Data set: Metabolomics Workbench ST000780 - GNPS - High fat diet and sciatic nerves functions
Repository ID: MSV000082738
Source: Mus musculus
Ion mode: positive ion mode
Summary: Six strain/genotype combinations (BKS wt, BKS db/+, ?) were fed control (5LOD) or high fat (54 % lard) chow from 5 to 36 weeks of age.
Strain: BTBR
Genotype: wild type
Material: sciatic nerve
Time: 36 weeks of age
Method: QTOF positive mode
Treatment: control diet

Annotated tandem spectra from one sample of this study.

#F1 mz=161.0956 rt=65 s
(161.096,100) <precursor>; (146.072,23) <C10H10O+•>; (131.049,22) <C9H7O+ (loss of C2H6)>; (145.064,17); (121.062,15); (105.070,11) <C8H9+ (loss of C3H4O)>; (127.057,10); (133.101,10) <C10H13+ (loss of CO)>; (77.042,9); (128.062,9) <C10H8+•>; (115.055,8) <C9H7+ (loss of C2H6O)>; (91.055,6) <C7H7+ (loss of C4H6O)>; (117.071,5) <C9H9+ (loss of C2H4O)>; (141.069,4)
Assignment: Ion formula C11H13O+; adduct and structure open. Confidence 1.00.

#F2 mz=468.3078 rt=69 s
(468.307,100) <precursor>; (184.073,28) <C5H15NO4P+>; (450.298,10) <C22H45NO6P+ (loss of H2O)>; (274.275,8) <C16H36NO2+ (loss of C6H11O5P)>; (104.107,6) <C5H14NO+>; (124.999,3); (283.181,2); (451.372,2); (258.110,2) <C8H21NO6P+>; (86.097,2) <C5H12N+>; (285.243,2) <C17H33O3+ (loss of C5H14NO4P)>
Assignment: Level 3: LPC 14:0 | C22H46NO7P | [M+H]+. Branching and the place of the chain on the backbone are not determined.

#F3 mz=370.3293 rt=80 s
(352.322,100) <C22H42NO2+ (loss of H2O)>; (335.294,66) <C22H39O2+ (loss of H2O + NH3)>; (311.220,17); (85.030,16) <C4H5O2+>; (67.054,13) <C5H7+>; (163.108,12); (299.275,11) <C22H35+ (loss of H9NO3)>; (100.118,11); (57.070,10) <C4H9+>; (324.313,9); (177.165,9) <C13H21+ (loss of C9H23NO3)>; (165.128,8) <C11H17O+>; (69.072,8); (147.115,8)
Assignment: Ion formula C22H44NO3+; adduct and structure open. Confidence 0.99.
